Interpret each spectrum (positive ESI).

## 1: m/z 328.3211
strong (>30%): 72.080 [C4H10N+] 328.321 [C20H42NO2+ (precursor)]
medium (5-30%): 90.090 [C4H12NO+] 262.042 264.872 282.883 283.263 [C18H35O2+ (C2H7N lost)]
weak (<5%): 80.947 89.059 98.983 133.085 135.002 194.999 233.981 244.031 280.144 283.175 284.267 288.021 304.901 304.985 306.032
Result: Likely formula C20H41NO2 ([M+H]+, ion C20H42NO2+). (p = 0.92). Collision energy 20.
Candidates for C20H41NO2 [M+H]+, with the chance of each: 1-(dimethylamino)ethyl hexadecanoate, CCCCCCCCCCCCCCCC(=O)OC(C)N(C)C (0.10); 2-(dimethylamino)ethyl hexadecanoate, CCCCCCCCCCCCCCCC(=O)OCCN(C)C (0.07); none of these (0.83)

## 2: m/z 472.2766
strong (>30%): 155.081 [C7H11N2O2+] 254.150 [C12H20N3O3+]
medium (5-30%): 70.065 [C4H8N+] 72.081 [C4H10N+] 86.096 [C5H12N+] 185.165 [C10H21N2O+] 213.160 [C11H21N2O2+] 219.134 [C9H19N2O4+] 226.155 [C11H20N3O2+] 255.153 339.239 [C17H31N4O3+ (C4H7NO4 lost)] 367.234 [C18H31N4O4+ (C3H7NO3 lost)]
weak (<5%): 127.087 [C6H11N2O+] 156.085 270.181 472.276 [C21H38N5O7+ (precursor)]
Result: Likely formula C21H37N5O7 ([M+H]+, ion C21H38N5O7+). Likely class: Polypeptides. (p = 0.99). Collision energy 30.
Candidates for C21H37N5O7 [M+H]+, with the chance of each: CCC(C)C(NC(=O)C(NC(=O)CNC(=O)C1CCCN1)C(C)C)C(=O)NC(CO)C(=O)O (in silico) (0.10); CC(C)CC(NC(=O)C(NC(=O)CNC(=O)C1CCCN1)C(C)C)C(=O)NC(CO)C(=O)O (in silico) (0.04); none of these (0.86)

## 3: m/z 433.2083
strong (>30%): 433.208 [C21H29N4O6+ (precursor)]
medium (5-30%): 336.155 [C16H22N3O5+ (C5H7NO lost)]
weak (<5%): 70.065 [C4H8N+] 98.984 142.049 [C6H8NO3+] 171.076 [C7H11N2O3+] 211.107 [C10H15N2O3+] 223.107 [C11H15N2O3+] 286.139 [C12H20N3O5+ (C9H9NO lost)] 337.158 404.932
Result: Likely formula C21H28N4O6 ([M+H]+, ion C21H29N4O6+). (p = 0.91). Collision energy 20.
Candidates for C21H28N4O6 [M+H]+, with the chance of each: O=C(CNC(=O)C1CC(O)CN1C(=O)C1CCCN1)NC(Cc1ccccc1)C(=O)O (in silico) (0.17); none of these (0.83)

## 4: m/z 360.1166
strong (>30%): 213.048 [C6H10N2NaO5+ (C9H9NO lost)] 245.089 [C11H14N2NaO3+ (C4H5NO3 lost)] 360.116 [C15H19N3NaO6+ (precursor)]
medium (5-30%): 196.021 [C6H7NNaO5+ (C9H12N2O lost)] 287.100 [C13H16N2NaO4+ (C2H3NO2 lost)] 308.900 315.095 [C14H16N2NaO5+ (CH3NO lost)] 319.194 337.205 343.090 [C15H16N2NaO6+ (NH3 lost)]
weak (<5%): 98.020 140.031 168.026 169.057 188.067 206.928 214.051 224.939 246.093 276.954 290.877 336.895
Result: Likely formula C15H19N3O6 ([M+Na]+, ion C15H19N3NaO6+). (p = 0.98). Collision energy 30.
Candidates for C15H19N3O6 [M+Na]+, with the chance of each: NC(CC(=O)NCC(=O)NC(Cc1ccccc1)C(=O)O)C(=O)O (in silico) (0.08); Asp-Gly-Phe, NC(CC(=O)O)C(=O)NCC(=O)NC(Cc1ccccc1)C(=O)O (0.06); none of these (0.86)

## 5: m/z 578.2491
strong (>30%): 261.091 279.101 300.155 [C13H22N3O5+] 429.198 [C18H29N4O8+ (C5H11NO2S lost)] 578.249 [C23H40N5O10S+ (precursor)]
medium (5-30%): 86.097 [C5H12N+] 102.055 [C4H8NO2+] 150.059 [C5H12NO2S+] 171.113 [C8H15N2O2+] 187.072 [C7H11N2O4+] 259.093 [C10H15N2O6+] 316.114 [C12H18N3O7+] 390.133 [C15H24N3O7S+ (C8H16N2O3 lost)] 401.203 [C17H29N4O7+ (C6H11NO3S lost)] 408.143 [C15H26N3O8S+ (C8H14N2O2 lost)] 411.188 [C18H27N4O7+ (C5H13NO3S lost)] 430.201 447.155 [C17H27N4O8S+ (C6H13NO2 lost)] 465.165 [C17H29N4O9S+ (C6H11NO lost)] 484.240 [C21H34N5O8+ (C2H6O2S lost)] 560.238 [C23H38N5O9S+ (H2O lost)]
weak (<5%): 241.082 [C10H13N2O5+]
Result: Likely formula C23H39N5O10S ([M+H]+, ion C23H40N5O10S+). Likely class: Polypeptides. (p = 1.00). Collision energy 20.

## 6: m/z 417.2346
strong (>30%): 203.139 [C9H19N2O3+] 215.103 [C9H15N2O4+] 286.140 [C12H20N3O5+ (C6H13NO2 lost)]
medium (5-30%): 72.081 [C4H10N+] 132.102 [C6H14NO2+] 154.086 [C8H12NO2+] 171.113 [C8H15N2O2+] 172.097 [C8H14NO3+] 187.071 [C7H11N2O4+] 187.108 [C8H15N2O3+] 204.142 318.166 [C13H24N3O6+ (C5H9NO lost)] 353.218 [C17H29N4O4+ (CH2O2 + H2O lost)] 399.224 [C18H31N4O6+ (H2O lost)] 417.237 [C18H33N4O7+ (precursor)]
weak (<5%): 86.096 [C5H12N+] 159.076 [C6H11N2O3+] 215.139 [C10H19N2O3+] 216.106 240.134 [C11H18N3O3+ (C7H15NO4 lost)] 258.145 300.156 [C13H22N3O5+ (C5H11NO2 lost)]
Result: Likely formula C18H32N4O7 ([M+H]+, ion C18H33N4O7+). Likely class: Polypeptides. (p = 0.95). Collision energy 20.
Candidates for C18H32N4O7 [M+H]+, with the chance of each: CCC(C)C(NC(=O)C(C)NC(=O)C(CC(=O)O)NC(=O)C(N)C(C)C)C(=O)O (in silico) (0.06); CC(C)CC(NC(=O)C(C)NC(=O)C(CC(=O)O)NC(=O)C(N)C(C)C)C(=O)O (in silico) (0.06); none of these (0.88)

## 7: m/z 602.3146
strong (>30%): 86.096 [C5H12N+] 157.134 [C8H17N2O+] 175.108 [C7H15N2O3+] 185.128 [C9H17N2O2+]
medium (5-30%): 72.081 [C4H10N+] 102.055 [C4H8NO2+] 118.086 [C5H12NO2+] 198.087 [C8H12N3O3+] 201.087 [C8H13N2O4+] 232.129 [C9H18N3O4+] 244.093 [C9H14N3O5+] 255.109 [C10H15N4O4+] 258.108 [C10H16N3O5+] 271.140 [C11H19N4O4+] 283.104 [C11H15N4O5+] 289.151 [C11H21N4O5+] 301.114 [C11H17N4O6+] 314.171 [C14H24N3O5+] 354.177 [C15H24N5O5+] 382.172 [C16H24N5O6+] 400.183 [C16H26N5O7+] 418.193 [C16H28N5O8+ (C9H16N2O2 lost)]
Result: Likely formula C25H43N7O10 ([M+H]+, ion C25H44N7O10+). (p = 0.97). Collision energy 30.
Candidates for C25H43N7O10 [M+H]+, with the chance of each: CC(C)CC(N)C(=O)NC(C)C(=O)NC(CCC(=O)O)C(=O)NCC(=O)NCC(=O)NCC(=O)NC(C(=O)O)C(C)C (in silico) (0.11); none of these (0.89)

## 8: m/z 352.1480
strong (>30%): 72.080 [C4H10N+] 128.031 [C3H7NNaO3+] 219.110 [C10H16N2NaO2+ (C4H7NO4 lost)] 247.105 [C11H16N2NaO3+ (C3H7NO3 lost)] 352.148 [C14H23N3NaO6+ (precursor)]
medium (5-30%): 80.947 90.091 [C4H12NO+] 90.976 120.080 [C8H10N+] 159.076 [C6H11N2O3+ (C8H12NNaO3 lost)] 166.086 [C9H12NO2+ (C5H11N2NaO4 lost)] 265.116 [C11H18N2NaO4+ (C3H5NO2 lost)] 290.147 [C13H21N3NaO3+ (CH2O3 lost)] 307.263 334.137 [C14H21N3NaO5+ (H2O lost)]
weak (<5%): 69.044 [C3H5N2+] 70.064 110.021 135.002 156.076 191.059 288.928
Result: Likely formula C14H23N3O6 ([M+Na]+, ion C14H23N3NaO6+). (p = 0.94). Collision energy 30.

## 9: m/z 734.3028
strong (>30%): 129.102 [C6H13N2O+] 244.129 [C10H18N3O4+] 362.138 373.172 734.302 [C29H48N7O13S+ (precursor)]
medium (5-30%): 226.118 [C10H16N3O3+] 337.150 355.161 [C15H23N4O6+]
weak (<5%): 84.080 130.105 213.087 [C9H13N2O4+] 245.132 356.164 363.141 374.175 470.224 490.233 585.251 [C24H37N6O11+ (C5H11NO2S lost)] 716.292
Result: Likely formula C29H47N7O13S ([M+H]+, ion C29H48N7O13S+). (p = 0.95). Collision energy 20.

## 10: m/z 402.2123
strong (>30%): 202.107 [C9H16NO4+]
medium (5-30%): 123.117 [C9H15+] 145.049 [C6H9O4+] 162.076 [C6H12NO4+] 203.111 402.212 [C19H32NO8+ (precursor)]
weak (<5%): 81.070 84.080 124.120 228.123 [C11H18NO4+ (C8H14O4 lost)] 284.186
Result: Likely formula C19H31NO8 ([M+H]+, ion C19H32NO8+). Likely class: Carboxylic acids and derivatives. (p = 0.98). Collision energy 30.
Candidates for C19H31NO8 [M+H]+, with the chance of each: CC1(C)CC(OC(=O)CCC(=O)O)CC(C)(C)N1CCOC(=O)CCC(=O)O (in silico) (0.22); none of these (0.78)

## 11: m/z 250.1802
strong (>30%): 232.170 [C15H22NO+ (H2O lost)] 250.180 [C15H24NO2+ (precursor)]
medium (5-30%): 226.954
weak (<5%): 58.065 81.070 95.086 138.053 159.993 192.102 [C11H14NO2+ (C4H10 lost)] 201.128 [C14H17O+ (CH7NO lost)] 208.944 208.977 209.985 226.923 226.985 233.173 244.995
Result: Likely formula C15H23NO2 ([M+H]+, ion C15H24NO2+). (p = 0.93). Collision energy 10.
Candidates for C15H23NO2 [M+H]+, with the chance of each: N,O-Desmethyltramadol, CN(C)CC1CCCCC1(O)c1cccc(O)c1 (0.30); CCCC1CCCC(C(O)c2cccc(O)c2)N1 (0.08); Nupharolutine, CC1CCC(c2ccoc2)N2CC(C)(O)CCC12 (0.07); CC1CC(O)C2C(C)CCC(c3ccoc3)N2C1 (0.06); N-Desmethyltramadol, CNCC1CCCCC1(O)c1cccc(OC)c1 (0.05); none of these (0.44)

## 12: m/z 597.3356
strong (>30%): 597.335 [C26H45N8O8+ (precursor)]
medium (5-30%): 225.097 338.182 373.244 [C17H33N4O5+] 395.203 [C17H27N6O5+] 508.287 [C23H38N7O6+ (C3H7NO2 lost)]
weak (<5%): 161.018 203.138 [C9H19N2O3+] 208.071 284.196 336.166 339.185 480.293 [C22H38N7O5+ (C4H7NO3 lost)] 509.290 579.324 [C26H43N8O7+ (H2O lost)]
Result: Likely formula C26H44N8O8 ([M+H]+, ion C26H45N8O8+). Likely class: Polypeptides. (p = 0.91). Collision energy 20.

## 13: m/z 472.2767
strong (>30%): 254.150 [C12H20N3O3+] 367.234 [C18H31N4O4+ (C3H7NO3 lost)] 472.276 [C21H38N5O7+ (precursor)]
medium (5-30%): 155.081 [C7H11N2O2+] 213.160 [C11H21N2O2+] 226.155 [C11H20N3O2+] 255.153 339.239 [C17H31N4O3+ (C4H7NO4 lost)] 368.237 454.265 [C21H36N5O6+ (H2O lost)]
weak (<5%): 70.065 72.081 219.134 [C9H19N2O4+] 270.181 340.242
Result: Likely formula C21H37N5O7 ([M+H]+, ion C21H38N5O7+). Likely class: Polypeptides. (p = 0.95). Collision energy 20.
Candidates for C21H37N5O7 [M+H]+, with the chance of each: CCC(C)C(NC(=O)C(NC(=O)CNC(=O)C1CCCN1)C(C)C)C(=O)NC(CO)C(=O)O (in silico) (0.10); CC(C)CC(NC(=O)C(NC(=O)CNC(=O)C1CCCN1)C(C)C)C(=O)NC(CO)C(=O)O (in silico) (0.04); none of these (0.86)

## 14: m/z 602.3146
strong (>30%): 86.096 [C5H12N+] 185.128 [C9H17N2O2+] 289.151 [C11H21N4O5+] 314.171 [C14H24N3O5+] 418.193 [C16H28N5O8+ (C9H16N2O2 lost)] 602.314 [C25H44N7O10+ (precursor)]
medium (5-30%): 157.133 [C8H17N2O+] 175.108 [C7H15N2O3+] 201.087 [C8H13N2O4+] 232.129 [C9H18N3O4+] 283.104 [C11H15N4O5+] 301.114 [C11H17N4O6+] 354.177 [C15H24N5O5+] 371.193 [C16H27N4O6+] 382.172 [C16H24N5O6+] 400.183 [C16H26N5O7+] 400.219 428.214 [C18H30N5O7+ (C7H14N2O3 lost)] 457.240 [C19H33N6O7+ (C6H11NO3 lost)] 485.235 [C20H33N6O8+ (C5H11NO2 lost)] 489.230 [C19H33N6O9+ (C6H11NO lost)] 584.304 [C25H42N7O9+ (H2O lost)]
Result: Likely formula C25H43N7O10 ([M+H]+, ion C25H44N7O10+). (p = 0.94). Collision energy 25.
Candidates for C25H43N7O10 [M+H]+, with the chance of each: CC(C)CC(N)C(=O)NC(C)C(=O)NC(CCC(=O)O)C(=O)NCC(=O)NCC(=O)NCC(=O)NC(C(=O)O)C(C)C (in silico) (0.11); none of these (0.89)

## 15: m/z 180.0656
strong (>30%): 56.965 105.034 [C7H5O+ (C2H5NO2 lost)]
medium (5-30%): 97.991 116.002 134.013
weak (<5%): 95.049 106.037 111.968 113.964 114.972 116.972 129.979 139.988
Result: The ion is C9H10NO3+. Likely class: Benzene and substituted derivatives. (p = 1.00). Collision energy 20.

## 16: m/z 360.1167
strong (>30%): 213.048 [C6H10N2NaO5+ (C9H9NO lost)] 245.089 [C11H14N2NaO3+ (C4H5NO3 lost)] 360.116 [C15H19N3NaO6+ (precursor)]
medium (5-30%): 315.095 [C14H16N2NaO5+ (CH3NO lost)] 319.194 337.205 343.090 [C15H16N2NaO6+ (NH3 lost)]
weak (<5%): 57.069 71.085 140.031 169.058 172.096 188.068 [C9H11NNaO2+ (C6H8N2O4 lost)] 196.021 214.051 246.093 276.954 287.100 [C13H16N2NaO4+ (C2H3NO2 lost)] 290.878 294.965 308.900 336.895
Result: Likely formula C15H19N3O6 ([M+Na]+, ion C15H19N3NaO6+). (p = 0.99). Collision energy 25.
Candidates for C15H19N3O6 [M+Na]+, with the chance of each: NC(CC(=O)NCC(=O)NC(Cc1ccccc1)C(=O)O)C(=O)O (in silico) (0.08); Asp-Gly-Phe, NC(CC(=O)O)C(=O)NCC(=O)NC(Cc1ccccc1)C(=O)O (0.06); none of these (0.86)

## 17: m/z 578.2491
strong (>30%): 86.097 [C5H12N+] 102.055 [C4H8NO2+] 150.059 [C5H12NO2S+] 171.113 [C8H15N2O2+] 187.072 [C7H11N2O4+] 259.093 [C10H15N2O6+] 261.091 279.101 300.155 [C13H22N3O5+] 316.114 [C12H18N3O7+] 429.198 [C18H29N4O8+ (C5H11NO2S lost)]
medium (5-30%): 241.082 [C10H13N2O5+] 272.161 [C12H22N3O4+] 390.133 [C15H24N3O7S+ (C8H16N2O3 lost)] 401.203 [C17H29N4O7+ (C6H11NO3S lost)] 408.144 [C15H26N3O8S+ (C8H14N2O2 lost)] 411.187 [C18H27N4O7+ (C5H13NO3S lost)] 430.201 447.154 [C17H27N4O8S+ (C6H13NO2 lost)] 465.165 [C17H29N4O9S+ (C6H11NO lost)] 560.239 [C23H38N5O9S+ (H2O lost)] 578.249 [C23H40N5O10S+ (precursor)]
Result: Likely formula C23H39N5O10S ([M+H]+, ion C23H40N5O10S+). Likely class: Polypeptides. (p = 1.00). Collision energy 25.

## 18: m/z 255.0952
strong (>30%): 84.006 [CH3NNaO2+ (C8H13NO3 lost)] 89.060 [C4H9O2+ (C5H7N2NaO3 lost)] 111.080 [C7H11O+ (C2H5N2NaO4 lost)] 194.079 [C8H13NNaO3+ (CH3NO2 lost)] 255.095 [C9H16N2NaO5+ (precursor)]
medium (5-30%): 133.086 [C6H13O3+ (C3H3N2NaO2 lost)] 150.089 [C7H13NNaO+ (C2H3NO4 lost)] 239.149
weak (<5%): 57.070 84.960 87.044 133.062 134.012 151.073 151.097 177.112 195.082 195.123 213.923 227.118 231.980 250.939
Result: Likely formula C9H16N2O5 ([M+Na]+, ion C9H16N2NaO5+). (p = 0.98). Collision energy 25.

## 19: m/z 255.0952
strong (>30%): 84.006 [CH3NNaO2+ (C8H13NO3 lost)] 89.060 [C4H9O2+ (C5H7N2NaO3 lost)] 111.080 [C7H11O+ (C2H5N2NaO4 lost)] 194.079 [C8H13NNaO3+ (CH3NO2 lost)]
medium (5-30%): 56.965 57.070 [C4H9+ (C5H7N2NaO5 lost)] 84.960 133.086 [C6H13O3+ (C3H3N2NaO2 lost)] 134.013 255.095 [C9H16N2NaO5+ (precursor)]
weak (<5%): 69.070 83.086 87.044 88.076 93.070 102.970 116.002 135.008 150.089 [C7H13NNaO+ (C2H3NO4 lost)] 176.939 213.923 227.117
Result: Likely formula C9H16N2O5 ([M+Na]+, ion C9H16N2NaO5+). (p = 0.96). Collision energy 30.

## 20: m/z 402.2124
strong (>30%): 202.107 [C9H16NO4+] 402.212 [C19H32NO8+ (precursor)]
medium (5-30%): 123.117 [C9H15+]
weak (<5%): 162.076 [C6H12NO4+] 203.111 221.003 226.045 228.123 241.143 284.185 383.331
Result: Likely formula C19H31NO8 ([M+H]+, ion C19H32NO8+). Likely class: Carboxylic acids and derivatives. (p = 0.96). Collision energy 20.
Candidates for C19H31NO8 [M+H]+, with the chance of each: CC1(C)CC(OC(=O)CCC(=O)O)CC(C)(C)N1CCOC(=O)CCC(=O)O (in silico) (0.22); none of these (0.78)

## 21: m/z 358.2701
strong (>30%): 100.112 [C6H14N+] 114.091 [C6H12NO+] 358.270 [C18H36N3O4+ (precursor)]
medium (5-30%): 209.165 [C12H21N2O+ (C6H15NO3 lost)] 227.175 [C12H23N2O2+ (C6H13NO2 lost)] 242.139 [C12H20NO4+ (C6H16N2 lost)] 322.249 [C18H32N3O2+ (2 H2O lost)] 340.259 [C18H34N3O3+ (H2O lost)]
weak (<5%): 72.081 [C4H10N+] 101.115 115.075 115.095 117.139 [C6H17N2+] 164.921 210.149 210.168 213.196 [C12H25N2O+ (C6H11NO3 lost)] 224.128 241.002 274.974 316.985 334.996
Result: Likely formula C18H35N3O4 ([M+H]+, ion C18H36N3O4+). Likely class: Fatty Acyls. (p = 0.95). Collision energy 30.
Candidates for C18H35N3O4 [M+H]+, with the chance of each: 6-[6-(6-aminohexanoylamino)hexanoylamino]hexanoic acid, NCCCCCC(=O)NCCCCCC(=O)NCCCCCC(=O)O (0.06); NCCCCCCNC(=O)CCCCC(=O)NCCCCCC(=O)O (in silico) (0.05); none of these (0.89)

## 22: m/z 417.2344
strong (>30%): 72.081 [C4H10N+] 132.102 [C6H14NO2+] 154.086 [C8H12NO2+] 172.097 [C8H14NO3+] 187.071 [C7H11N2O4+] 187.108 [C8H15N2O3+] 203.139 [C9H19N2O3+] 215.103 [C9H15N2O4+]
medium (5-30%): 86.096 [C5H12N+] 102.055 [C4H8NO2+] 155.090 157.133 [C8H17N2O+] 159.076 [C6H11N2O3+] 169.097 [C8H13N2O2+] 171.113 [C8H15N2O2+] 184.120 197.128 [C10H17N2O2+] 215.139 [C10H19N2O3+] 216.106 240.134 [C11H18N3O3+ (C7H15NO4 lost)] 286.140 [C12H20N3O5+ (C6H13NO2 lost)]
weak (<5%): 143.118 [C7H15N2O+]
Result: Likely formula C18H32N4O7 ([M+H]+, ion C18H33N4O7+). Likely class: Polypeptides. (p = 0.96). Collision energy 30.
Candidates for C18H32N4O7 [M+H]+, with the chance of each: CCC(C)C(NC(=O)C(C)NC(=O)C(CC(=O)O)NC(=O)C(N)C(C)C)C(=O)O (in silico) (0.06); CC(C)CC(NC(=O)C(C)NC(=O)C(CC(=O)O)NC(=O)C(N)C(C)C)C(=O)O (in silico) (0.06); none of these (0.88)

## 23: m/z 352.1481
strong (>30%): 352.148 [C14H23N3NaO6+ (precursor)]
medium (5-30%): 72.080 128.031 [C3H7NNaO3+] 247.105 [C11H16N2NaO3+ (C3H7NO3 lost)] 334.137 [C14H21N3NaO5+ (H2O lost)]
weak (<5%): 80.947 90.090 90.975 120.080 135.002 159.076 [C6H11N2O3+ (C8H12NNaO3 lost)] 166.085 [C9H12NO2+ (C5H11N2NaO4 lost)] 187.071 [C7H11N2O4+ (C7H12NNaO2 lost)] 190.923 219.110 [C10H16N2NaO2+ (C4H7NO4 lost)] 265.115 [C11H18N2NaO4+ (C3H5NO2 lost)] 280.992 288.928 290.147 297.997 307.263 334.160
Result: Likely formula C14H23N3O6 ([M+Na]+, ion C14H23N3NaO6+). (p = 0.91). Collision energy 20.

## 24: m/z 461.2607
strong (>30%): 86.097 [C5H12N+] 219.134 [C9H19N2O4+] 243.134 [C11H19N2O4+] 338.207 [C17H28N3O4+ (C3H9NO4 lost)] 356.218 [C17H30N3O5+ (C3H7NO3 lost)] 461.260 [C20H37N4O8+ (precursor)]
medium (5-30%): 197.128 [C10H17N2O2+] 215.139 [C10H19N2O3+] 225.123 [C11H17N2O3+] 244.137 310.212 [C16H28N3O3+ (C4H9NO5 lost)] 357.221 443.250 [C20H35N4O7+ (H2O lost)]
weak (<5%): 101.071 132.102 148.060 [C5H10NO4+] 201.123 220.138 276.118 339.211 353.182 425.239 [C20H33N4O6+ (2 H2O lost)]
Result: Likely formula C20H36N4O8 ([M+H]+, ion C20H37N4O8+). (p = 0.98). Collision energy 20.
Candidates for C20H36N4O8 [M+H]+, with the chance of each: CC(C)CC(NC(=O)C(N)CCC(=O)O)C(=O)NC(CC(C)C)C(=O)NC(CO)C(=O)O (in silico) (0.05); CCC(C)C(NC(=O)C(N)CCC(=O)O)C(=O)NC(C(=O)NC(CO)C(=O)O)C(C)CC (in silico) (0.04); CCC(C)C(NC(=O)C(N)CCC(=O)O)C(=O)NC(CC(C)C)C(=O)NC(CO)C(=O)O (in silico) (0.03); none of these (0.88)

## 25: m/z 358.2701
strong (>30%): 358.270 [C18H36N3O4+ (precursor)]
medium (5-30%): 100.112 [C6H14N+] 114.091 [C6H12NO+] 209.165 [C12H21N2O+ (C6H15NO3 lost)] 227.175 [C12H23N2O2+ (C6H13NO2 lost)]
weak (<5%): 72.081 [C4H10N+] 83.021 95.085 [C7H11+] 117.139 [C6H17N2+] 164.920 213.196 [C12H25N2O+ (C6H11NO3 lost)] 224.128 241.002 242.139 [C12H20NO4+ (C6H16N2 lost)] 274.974 312.298 316.985 322.249 [C18H32N3O2+ (2 H2O lost)] 334.996 340.259 [C18H34N3O3+ (H2O lost)] 353.127
Result: Likely formula C18H35N3O4 ([M+H]+, ion C18H36N3O4+). (p = 0.93). Collision energy 25.
Candidates for C18H35N3O4 [M+H]+, with the chance of each: 6-[6-(6-aminohexanoylamino)hexanoylamino]hexanoic acid, NCCCCCC(=O)NCCCCCC(=O)NCCCCCC(=O)O (0.06); NCCCCCCNC(=O)CCCCC(=O)NCCCCCC(=O)O (in silico) (0.05); none of these (0.89)

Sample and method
Study organism: Homo sapiens
Title: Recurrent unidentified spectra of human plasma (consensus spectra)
